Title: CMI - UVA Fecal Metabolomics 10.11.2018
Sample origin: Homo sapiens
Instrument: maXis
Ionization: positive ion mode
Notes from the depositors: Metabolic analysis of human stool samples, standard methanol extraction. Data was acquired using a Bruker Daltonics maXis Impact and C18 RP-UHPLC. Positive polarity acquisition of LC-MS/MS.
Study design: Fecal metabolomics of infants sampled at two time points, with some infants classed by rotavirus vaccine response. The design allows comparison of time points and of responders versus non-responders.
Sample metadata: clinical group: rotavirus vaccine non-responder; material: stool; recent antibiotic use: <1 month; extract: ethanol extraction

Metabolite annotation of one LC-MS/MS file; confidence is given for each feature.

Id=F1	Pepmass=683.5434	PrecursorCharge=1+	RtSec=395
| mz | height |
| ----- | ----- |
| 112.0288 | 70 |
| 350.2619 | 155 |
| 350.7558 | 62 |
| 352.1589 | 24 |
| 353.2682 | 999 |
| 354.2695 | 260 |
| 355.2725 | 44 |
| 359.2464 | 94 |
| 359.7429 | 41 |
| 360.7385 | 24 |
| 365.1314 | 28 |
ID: Composition C38H76NaO8+; not identified further. Confidence 0.99.

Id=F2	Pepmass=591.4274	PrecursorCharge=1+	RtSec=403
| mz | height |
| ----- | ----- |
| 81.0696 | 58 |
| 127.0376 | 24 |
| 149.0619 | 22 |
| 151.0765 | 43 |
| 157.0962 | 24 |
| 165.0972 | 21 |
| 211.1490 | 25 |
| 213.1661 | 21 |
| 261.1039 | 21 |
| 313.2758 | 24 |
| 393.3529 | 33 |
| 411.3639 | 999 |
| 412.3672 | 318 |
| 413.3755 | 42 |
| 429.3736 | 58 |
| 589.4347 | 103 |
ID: Ion C35H59O7+, likely [M+H]+ of C35H58O7; structure open. Confidence 0.92.
Structure candidates for C35H58O7 [M+H]+, most likely first: CCC(CCC(C)C1CCC2C3C(=O)C=C4CC(OC5OC(CO)C(O)C(O)C5O)CCC4(C)C3CCC12C)C(C)C (0.47) | something else (0.53)
Assigned peaks: 429.3736 C29H49O2+ | 411.3639 C29H47O+ | 151.0765 C9H11O2+ | 81.0696 C6H9+

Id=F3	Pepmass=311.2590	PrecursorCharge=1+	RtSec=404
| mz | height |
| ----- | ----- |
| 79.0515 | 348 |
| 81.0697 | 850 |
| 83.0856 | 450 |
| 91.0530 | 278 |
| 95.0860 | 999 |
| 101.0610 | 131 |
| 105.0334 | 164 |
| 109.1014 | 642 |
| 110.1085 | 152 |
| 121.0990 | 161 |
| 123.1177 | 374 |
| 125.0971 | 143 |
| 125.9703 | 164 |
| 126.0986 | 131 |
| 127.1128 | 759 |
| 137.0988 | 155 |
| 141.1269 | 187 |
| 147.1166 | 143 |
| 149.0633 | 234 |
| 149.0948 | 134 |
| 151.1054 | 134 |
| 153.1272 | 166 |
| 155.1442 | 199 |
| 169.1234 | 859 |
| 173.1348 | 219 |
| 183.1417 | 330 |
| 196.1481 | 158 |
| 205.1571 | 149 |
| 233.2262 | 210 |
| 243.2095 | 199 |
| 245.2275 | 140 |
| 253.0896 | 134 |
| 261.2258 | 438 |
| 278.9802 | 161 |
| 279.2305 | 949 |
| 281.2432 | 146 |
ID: Composition C19H35O3+; not identified further. Confidence 0.99.
Assigned peaks: 245.2275 C18H29+ | 233.2262 C17H29+ | 169.1234 C10H17O2+ | 155.1442 C10H19O+ | 153.1272 C10H17O+ | 147.1166 C11H15+ | 141.1269 C9H17O+ | 127.1128 C8H15O+ | 125.0971 C8H13O+ | 123.1177 C9H15+ | 109.1014 C8H13+ | 105.0334 C7H5O+ | 95.0860 C7H11+ | 83.0856 C6H11+ | 81.0697 C6H9+

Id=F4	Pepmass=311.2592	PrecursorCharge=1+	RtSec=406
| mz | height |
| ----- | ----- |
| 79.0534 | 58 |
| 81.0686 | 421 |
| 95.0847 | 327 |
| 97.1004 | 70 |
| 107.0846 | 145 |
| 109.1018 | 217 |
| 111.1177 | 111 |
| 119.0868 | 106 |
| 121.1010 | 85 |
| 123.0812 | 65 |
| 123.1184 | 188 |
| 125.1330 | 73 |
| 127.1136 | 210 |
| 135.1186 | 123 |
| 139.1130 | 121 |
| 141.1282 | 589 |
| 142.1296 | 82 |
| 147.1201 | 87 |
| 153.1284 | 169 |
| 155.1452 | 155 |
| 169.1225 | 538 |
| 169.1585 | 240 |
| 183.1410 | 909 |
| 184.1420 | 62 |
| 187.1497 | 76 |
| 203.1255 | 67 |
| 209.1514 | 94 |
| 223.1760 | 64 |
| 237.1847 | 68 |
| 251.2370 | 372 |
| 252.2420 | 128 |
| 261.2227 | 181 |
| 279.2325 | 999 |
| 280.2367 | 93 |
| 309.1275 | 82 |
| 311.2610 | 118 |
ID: Composition C19H35O3+; not identified further. Confidence 1.00.
Assigned peaks: 311.2610 precursor | 279.2325 C18H31O2+ | 261.2227 C18H29O+ | 251.2370 C17H31O+ | 237.1847 C15H25O2+ | 169.1585 C11H21O+ | 169.1225 C10H17O2+ | 153.1284 C10H17O+ | 141.1282 C9H17O+ | 139.1130 C9H15O+ | 125.1330 C9H17+ | 123.0812 C8H11O+ | 121.1010 C9H13+ | 111.1177 C8H15+ | 109.1018 C8H13+ | 97.1004 C7H13+ | 79.0534 C6H7+

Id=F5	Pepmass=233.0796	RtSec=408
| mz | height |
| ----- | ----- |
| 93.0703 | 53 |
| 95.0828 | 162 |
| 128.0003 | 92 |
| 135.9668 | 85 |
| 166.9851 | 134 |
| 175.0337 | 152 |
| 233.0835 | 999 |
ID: Unknown.

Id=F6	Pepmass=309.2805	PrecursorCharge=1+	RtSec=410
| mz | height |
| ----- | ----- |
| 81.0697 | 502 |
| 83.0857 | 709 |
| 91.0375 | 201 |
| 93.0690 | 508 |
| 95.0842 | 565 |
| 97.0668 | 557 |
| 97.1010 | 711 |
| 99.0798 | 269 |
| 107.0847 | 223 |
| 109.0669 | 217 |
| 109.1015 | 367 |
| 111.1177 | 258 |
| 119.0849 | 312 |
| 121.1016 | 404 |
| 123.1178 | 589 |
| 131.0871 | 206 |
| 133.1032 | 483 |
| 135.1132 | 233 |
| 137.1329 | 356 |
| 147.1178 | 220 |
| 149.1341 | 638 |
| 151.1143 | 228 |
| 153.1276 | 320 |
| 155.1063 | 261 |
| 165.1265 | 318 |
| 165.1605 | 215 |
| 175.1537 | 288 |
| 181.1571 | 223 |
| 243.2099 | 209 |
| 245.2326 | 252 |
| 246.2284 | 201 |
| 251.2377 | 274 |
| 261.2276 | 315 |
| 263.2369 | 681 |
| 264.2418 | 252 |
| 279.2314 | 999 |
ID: Composition C20H37O2+; not identified further. Likely class: Fatty Acyls. Confidence 1.00.
Assigned peaks: 279.2314 C18H31O2+ | 263.2369 C18H31O+ | 251.2377 C17H31O+ | 243.2099 C18H27+ | 155.1063 C9H15O2+ | 153.1276 C10H17O+ | 147.1178 C11H15+ | 137.1329 C10H17+ | 123.1178 C9H15+ | 121.1016 C9H13+ | 119.0849 C9H11+ | 111.1177 C8H15+ | 109.1015 C8H13+ | 99.0798 C6H11O+ | 97.1010 C7H13+ | 83.0857 C6H11+ | 81.0697 C6H9+

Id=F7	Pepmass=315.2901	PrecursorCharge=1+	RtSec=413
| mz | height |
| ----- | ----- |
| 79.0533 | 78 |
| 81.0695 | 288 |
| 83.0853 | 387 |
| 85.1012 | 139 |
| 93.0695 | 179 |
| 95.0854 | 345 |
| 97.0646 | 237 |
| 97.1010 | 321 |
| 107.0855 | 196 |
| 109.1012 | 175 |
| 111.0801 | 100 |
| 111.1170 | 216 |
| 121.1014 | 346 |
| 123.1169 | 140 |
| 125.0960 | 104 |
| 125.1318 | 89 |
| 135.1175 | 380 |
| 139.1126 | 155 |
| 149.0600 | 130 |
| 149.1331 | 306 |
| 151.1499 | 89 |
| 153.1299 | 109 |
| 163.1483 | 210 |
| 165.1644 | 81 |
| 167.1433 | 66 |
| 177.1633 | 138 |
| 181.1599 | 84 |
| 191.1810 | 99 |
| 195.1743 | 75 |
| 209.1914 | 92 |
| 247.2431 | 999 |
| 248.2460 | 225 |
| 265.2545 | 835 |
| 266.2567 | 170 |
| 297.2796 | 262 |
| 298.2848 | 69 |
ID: Ion C19H39O3+, likely [M+H]+ of C19H38O3; structure open. Likely class: Fatty Acyls. Confidence 0.96.
Assigned peaks: 297.2796 C19H37O2+ | 247.2431 C18H31+ | 167.1433 C11H19O+ | 165.1644 C12H21+ | 163.1483 C12H19+ | 149.1331 C11H17+ | 139.1126 C9H15O+ | 135.1175 C10H15+ | 125.1318 C9H17+ | 125.0960 C8H13O+ | 123.1169 C9H15+ | 121.1014 C9H13+ | 111.1170 C8H15+ | 111.0801 C7H11O+ | 109.1012 C8H13+ | 107.0855 C8H11+ | 97.1010 C7H13+ | 97.0646 C6H9O+ | 95.0854 C7H11+ | 93.0695 C7H9+ | 85.1012 C6H13+ | 83.0853 C6H11+ | 81.0695 C6H9+

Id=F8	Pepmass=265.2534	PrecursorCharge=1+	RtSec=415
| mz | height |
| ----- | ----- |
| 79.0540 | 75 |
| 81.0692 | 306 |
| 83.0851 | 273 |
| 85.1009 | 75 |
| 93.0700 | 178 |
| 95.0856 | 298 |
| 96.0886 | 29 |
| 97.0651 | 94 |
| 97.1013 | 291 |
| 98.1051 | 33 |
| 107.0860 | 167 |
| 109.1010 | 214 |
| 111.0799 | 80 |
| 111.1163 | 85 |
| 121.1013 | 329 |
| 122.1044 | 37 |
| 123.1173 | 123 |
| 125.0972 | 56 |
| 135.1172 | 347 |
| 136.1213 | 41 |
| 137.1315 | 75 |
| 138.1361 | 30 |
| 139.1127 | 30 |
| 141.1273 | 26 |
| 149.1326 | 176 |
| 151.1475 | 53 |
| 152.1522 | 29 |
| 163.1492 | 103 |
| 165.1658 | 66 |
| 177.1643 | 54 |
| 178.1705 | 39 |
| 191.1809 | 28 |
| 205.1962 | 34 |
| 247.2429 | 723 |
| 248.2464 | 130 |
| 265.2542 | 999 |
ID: Composition C18H33O+; not identified further. Likely class: Fatty Acyls. Confidence 1.00.
Assigned peaks: 265.2542 precursor | 247.2429 C18H31+ | 205.1962 C15H25+ | 177.1643 C13H21+ | 163.1492 C12H19+ | 151.1475 C11H19+ | 149.1326 C11H17+ | 139.1127 C9H15O+ | 135.1172 C10H15+ | 125.0972 C8H13O+ | 123.1173 C9H15+ | 121.1013 C9H13+ | 111.1163 C8H15+ | 111.0799 C7H11O+ | 109.1010 C8H13+ | 107.0860 C8H11+ | 97.1013 C7H13+ | 97.0651 C6H9O+ | 95.0856 C7H11+ | 93.0700 C7H9+ | 85.1009 C6H13+ | 83.0851 C6H11+ | 81.0692 C6H9+ | 79.0540 C6H7+

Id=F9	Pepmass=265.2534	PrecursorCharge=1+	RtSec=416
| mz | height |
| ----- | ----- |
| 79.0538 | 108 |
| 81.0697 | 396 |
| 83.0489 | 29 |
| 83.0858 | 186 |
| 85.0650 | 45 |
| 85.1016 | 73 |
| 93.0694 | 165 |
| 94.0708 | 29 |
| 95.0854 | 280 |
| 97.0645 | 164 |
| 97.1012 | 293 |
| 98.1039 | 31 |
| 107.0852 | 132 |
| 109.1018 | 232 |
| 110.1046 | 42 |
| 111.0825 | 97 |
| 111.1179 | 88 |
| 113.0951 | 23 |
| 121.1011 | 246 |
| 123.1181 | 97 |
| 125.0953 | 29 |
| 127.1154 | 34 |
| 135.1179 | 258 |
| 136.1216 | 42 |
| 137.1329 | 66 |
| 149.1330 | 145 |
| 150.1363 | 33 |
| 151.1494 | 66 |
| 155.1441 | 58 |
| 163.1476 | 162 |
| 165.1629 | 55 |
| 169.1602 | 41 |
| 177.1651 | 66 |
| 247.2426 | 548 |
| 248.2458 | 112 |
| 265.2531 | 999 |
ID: Composition C18H33O+; not identified further. Likely class: Fatty Acyls. Confidence 1.00.
Assigned peaks: 265.2531 precursor | 247.2426 C18H31+ | 163.1476 C12H19+ | 155.1441 C10H19O+ | 149.1330 C11H17+ | 137.1329 C10H17+ | 135.1179 C10H15+ | 125.0953 C8H13O+ | 121.1011 C9H13+ | 111.1179 C8H15+ | 109.1018 C8H13+ | 107.0852 C8H11+ | 97.1012 C7H13+ | 97.0645 C6H9O+ | 95.0854 C7H11+ | 93.0694 C7H9+ | 85.1016 C6H13+ | 85.0650 C5H9O+ | 83.0858 C6H11+ | 83.0489 C5H7O+ | 81.0697 C6H9+ | 79.0538 C6H7+

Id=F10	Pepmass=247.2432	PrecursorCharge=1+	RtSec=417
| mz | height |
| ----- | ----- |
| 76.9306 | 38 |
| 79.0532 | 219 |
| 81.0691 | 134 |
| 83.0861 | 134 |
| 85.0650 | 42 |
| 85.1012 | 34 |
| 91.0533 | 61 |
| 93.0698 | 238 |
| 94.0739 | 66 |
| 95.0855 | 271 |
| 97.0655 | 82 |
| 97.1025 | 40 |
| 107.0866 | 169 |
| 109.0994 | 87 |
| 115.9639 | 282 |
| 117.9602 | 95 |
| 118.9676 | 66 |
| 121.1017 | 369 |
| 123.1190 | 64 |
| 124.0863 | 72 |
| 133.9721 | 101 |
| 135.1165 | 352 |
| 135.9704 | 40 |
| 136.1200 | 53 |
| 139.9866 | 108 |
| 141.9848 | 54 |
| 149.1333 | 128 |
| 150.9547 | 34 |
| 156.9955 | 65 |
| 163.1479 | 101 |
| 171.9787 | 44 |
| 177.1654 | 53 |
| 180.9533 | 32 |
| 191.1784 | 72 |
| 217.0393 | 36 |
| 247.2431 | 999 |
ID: Composition C18H31+; not identified further. Confidence 0.96.
Assigned peaks: 247.2431 precursor | 163.1479 C12H19+ | 149.1333 C11H17+ | 135.1165 C10H15+ | 121.1017 C9H13+ | 107.0866 C8H11+ | 95.0855 C7H11+ | 93.0698 C7H9+ | 85.1012 C6H13+ | 83.0861 C6H11+ | 81.0691 C6H9+

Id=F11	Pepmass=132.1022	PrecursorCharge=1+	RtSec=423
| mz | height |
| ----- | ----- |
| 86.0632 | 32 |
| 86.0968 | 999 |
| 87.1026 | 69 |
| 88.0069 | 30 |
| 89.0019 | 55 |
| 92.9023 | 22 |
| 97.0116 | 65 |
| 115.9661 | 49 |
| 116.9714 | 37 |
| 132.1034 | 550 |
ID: Ion C6H14NO2+, likely [M+H]+ of C6H13NO2; structure open. Likely class: Carboxylic acids and derivatives. Confidence 0.97.
Structure candidates for C6H13NO2 [M+H]+, most likely first: Leucine, CC(C)CC(N)C(=O)O (0.13) | Isoleucine, CCC(C)C(N)C(=O)O (0.06) | Norleucine, CCCCC(N)C(=O)O (0.04) | something else (0.77)
Assigned peaks: 132.1034 precursor | 86.0968 C5H12N+

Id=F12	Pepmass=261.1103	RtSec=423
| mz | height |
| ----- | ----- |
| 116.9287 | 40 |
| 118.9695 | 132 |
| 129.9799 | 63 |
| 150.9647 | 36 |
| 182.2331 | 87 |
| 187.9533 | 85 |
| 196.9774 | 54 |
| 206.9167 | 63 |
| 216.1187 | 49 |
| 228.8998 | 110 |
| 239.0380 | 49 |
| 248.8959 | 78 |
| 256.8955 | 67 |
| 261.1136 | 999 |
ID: Unassigned.

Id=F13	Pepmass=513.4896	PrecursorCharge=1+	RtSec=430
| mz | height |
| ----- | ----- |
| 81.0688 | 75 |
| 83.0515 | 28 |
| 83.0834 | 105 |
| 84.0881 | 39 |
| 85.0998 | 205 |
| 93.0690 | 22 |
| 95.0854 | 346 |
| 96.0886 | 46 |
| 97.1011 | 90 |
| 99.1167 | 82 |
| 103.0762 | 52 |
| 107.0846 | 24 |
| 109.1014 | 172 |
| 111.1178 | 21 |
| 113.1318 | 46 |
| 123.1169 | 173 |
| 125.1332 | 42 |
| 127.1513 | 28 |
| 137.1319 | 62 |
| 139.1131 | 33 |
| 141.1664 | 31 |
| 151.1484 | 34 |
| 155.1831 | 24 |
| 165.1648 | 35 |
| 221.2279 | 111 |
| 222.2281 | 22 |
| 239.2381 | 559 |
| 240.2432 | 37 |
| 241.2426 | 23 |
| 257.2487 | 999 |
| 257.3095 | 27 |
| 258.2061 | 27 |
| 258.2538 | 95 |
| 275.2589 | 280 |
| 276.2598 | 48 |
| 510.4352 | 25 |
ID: Composition C32H65O4+; not identified further. Confidence 1.00.
Assigned peaks: 275.2589 C16H35O3+ | 257.2487 C16H33O2+ | 239.2381 C16H31O+ | 137.1319 C10H17+ | 125.1332 C9H17+ | 123.1169 C9H15+ | 113.1318 C8H17+ | 109.1014 C8H13+ | 103.0762 C5H11O2+ | 99.1167 C7H15+ | 97.1011 C7H13+ | 95.0854 C7H11+

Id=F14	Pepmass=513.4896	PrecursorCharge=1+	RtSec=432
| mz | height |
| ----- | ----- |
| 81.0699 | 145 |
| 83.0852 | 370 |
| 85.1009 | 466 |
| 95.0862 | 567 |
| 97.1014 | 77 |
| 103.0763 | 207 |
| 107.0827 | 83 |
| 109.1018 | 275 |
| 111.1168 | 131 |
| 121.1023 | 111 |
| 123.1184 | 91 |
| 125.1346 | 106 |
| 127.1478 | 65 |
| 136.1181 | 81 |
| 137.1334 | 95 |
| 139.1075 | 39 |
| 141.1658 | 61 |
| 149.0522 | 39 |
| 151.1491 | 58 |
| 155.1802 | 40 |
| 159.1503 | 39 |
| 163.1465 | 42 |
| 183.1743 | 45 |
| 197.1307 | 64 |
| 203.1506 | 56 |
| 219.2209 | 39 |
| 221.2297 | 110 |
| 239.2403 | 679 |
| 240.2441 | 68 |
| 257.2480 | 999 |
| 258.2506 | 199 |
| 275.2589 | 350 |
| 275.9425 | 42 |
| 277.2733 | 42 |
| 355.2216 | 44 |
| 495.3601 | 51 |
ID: Composition C32H65O4+; not identified further. Confidence 1.00.
Assigned peaks: 275.2589 C16H35O3+ | 257.2480 C16H33O2+ | 183.1743 C12H23O+ | 151.1491 C11H19+ | 137.1334 C10H17+ | 127.1478 C9H19+ | 121.1023 C9H13+ | 111.1168 C8H15+ | 109.1018 C8H13+ | 103.0763 C5H11O2+ | 97.1014 C7H13+ | 95.0862 C7H11+ | 85.1009 C6H13+ | 83.0852 C6H11+ | 81.0699 C6H9+

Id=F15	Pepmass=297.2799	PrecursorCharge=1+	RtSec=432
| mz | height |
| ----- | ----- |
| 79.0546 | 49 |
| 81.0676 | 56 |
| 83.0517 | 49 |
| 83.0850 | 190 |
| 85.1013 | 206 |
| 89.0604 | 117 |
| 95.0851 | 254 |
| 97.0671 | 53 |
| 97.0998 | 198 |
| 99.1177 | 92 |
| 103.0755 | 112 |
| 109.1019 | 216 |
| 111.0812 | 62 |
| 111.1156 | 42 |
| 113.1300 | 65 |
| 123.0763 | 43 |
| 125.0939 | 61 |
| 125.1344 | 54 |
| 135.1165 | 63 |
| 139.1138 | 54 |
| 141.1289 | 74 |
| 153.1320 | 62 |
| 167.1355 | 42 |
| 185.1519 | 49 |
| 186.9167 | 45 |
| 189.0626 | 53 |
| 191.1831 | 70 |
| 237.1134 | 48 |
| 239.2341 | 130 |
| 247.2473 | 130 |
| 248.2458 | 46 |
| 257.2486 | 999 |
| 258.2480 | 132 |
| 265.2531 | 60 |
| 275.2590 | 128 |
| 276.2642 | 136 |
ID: Composition C19H37O2+; not identified further. Likely class: Fatty Acyls. Confidence 0.98.
Assigned peaks: 265.2531 C18H33O+ | 257.2486 C16H33O2+ | 135.1165 C10H15+ | 111.0812 C7H11O+ | 109.1019 C8H13+ | 103.0755 C5H11O2+ | 99.1177 C7H15+ | 95.0851 C7H11+ | 85.1013 C6H13+ | 83.0850 C6H11+ | 79.0546 C6H7+

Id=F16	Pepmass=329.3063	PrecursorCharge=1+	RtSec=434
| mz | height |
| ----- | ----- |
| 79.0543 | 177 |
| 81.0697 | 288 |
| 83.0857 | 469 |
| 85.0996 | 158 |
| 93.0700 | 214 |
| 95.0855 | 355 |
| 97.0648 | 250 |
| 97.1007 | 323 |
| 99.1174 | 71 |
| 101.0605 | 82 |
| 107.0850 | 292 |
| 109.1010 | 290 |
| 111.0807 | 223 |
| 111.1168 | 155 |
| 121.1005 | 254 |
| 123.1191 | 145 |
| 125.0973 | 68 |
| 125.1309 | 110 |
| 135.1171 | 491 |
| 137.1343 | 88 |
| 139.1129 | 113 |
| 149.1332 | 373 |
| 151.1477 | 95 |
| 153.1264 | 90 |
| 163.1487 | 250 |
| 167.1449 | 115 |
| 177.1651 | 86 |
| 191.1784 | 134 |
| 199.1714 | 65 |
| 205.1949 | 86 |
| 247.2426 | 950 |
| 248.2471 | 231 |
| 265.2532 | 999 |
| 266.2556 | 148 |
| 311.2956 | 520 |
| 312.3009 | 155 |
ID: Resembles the [M+H]+ spectrum of MG 18:1 (m/z 357.2999); the precursor differs by -CO. So [M+H]+ of C20H40O3. The link is tentative.
Assigned peaks: 311.2956 C20H39O2+ | 265.2532 C18H33O+ | 247.2426 C18H31+ | 163.1487 C12H19+ | 151.1477 C11H19+ | 149.1332 C11H17+ | 139.1129 C9H15O+ | 135.1171 C10H15+ | 125.0973 C8H13O+ | 121.1005 C9H13+ | 111.1168 C8H15+ | 111.0807 C7H11O+ | 109.1010 C8H13+ | 107.0850 C8H11+ | 97.1007 C7H13+ | 97.0648 C6H9O+ | 95.0855 C7H11+ | 93.0700 C7H9+ | 83.0857 C6H11+ | 81.0697 C6H9+

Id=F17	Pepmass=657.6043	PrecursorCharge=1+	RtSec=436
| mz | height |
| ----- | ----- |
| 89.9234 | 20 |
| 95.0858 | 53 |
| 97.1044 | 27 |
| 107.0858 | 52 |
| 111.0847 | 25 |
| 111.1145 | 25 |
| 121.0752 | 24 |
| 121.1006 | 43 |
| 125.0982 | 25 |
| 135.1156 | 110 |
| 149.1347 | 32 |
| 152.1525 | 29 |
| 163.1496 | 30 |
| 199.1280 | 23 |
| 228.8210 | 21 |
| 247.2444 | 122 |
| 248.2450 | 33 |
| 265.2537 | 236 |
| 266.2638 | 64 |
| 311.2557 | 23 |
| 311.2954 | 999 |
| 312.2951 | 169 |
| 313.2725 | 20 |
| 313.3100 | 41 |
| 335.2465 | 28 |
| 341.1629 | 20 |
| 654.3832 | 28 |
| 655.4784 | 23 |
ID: Composition C40H81O6+; not identified further. Likely class: Fatty Acyls. Another ion of the same compound would help confirm this. Confidence 0.94.
Assigned peaks: 313.3100 C20H41O2+ | 311.2954 C20H39O2+ | 265.2537 C18H33O+ | 121.1006 C9H13+ | 107.0858 C8H11+ | 95.0858 C7H11+

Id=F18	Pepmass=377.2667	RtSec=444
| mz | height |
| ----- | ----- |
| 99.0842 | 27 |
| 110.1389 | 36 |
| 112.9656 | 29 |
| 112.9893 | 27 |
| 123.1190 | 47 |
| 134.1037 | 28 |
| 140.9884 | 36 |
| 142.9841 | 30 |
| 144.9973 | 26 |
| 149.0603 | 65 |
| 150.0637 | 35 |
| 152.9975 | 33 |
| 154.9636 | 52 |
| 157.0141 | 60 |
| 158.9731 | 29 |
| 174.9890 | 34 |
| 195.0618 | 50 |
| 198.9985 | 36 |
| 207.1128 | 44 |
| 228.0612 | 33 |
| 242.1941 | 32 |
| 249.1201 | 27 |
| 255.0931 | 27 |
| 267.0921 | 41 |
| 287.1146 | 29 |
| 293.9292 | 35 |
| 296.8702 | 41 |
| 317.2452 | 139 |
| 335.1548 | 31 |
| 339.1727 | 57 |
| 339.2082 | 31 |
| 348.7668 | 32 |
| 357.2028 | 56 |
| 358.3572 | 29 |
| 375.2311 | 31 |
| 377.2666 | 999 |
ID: Not annotated.
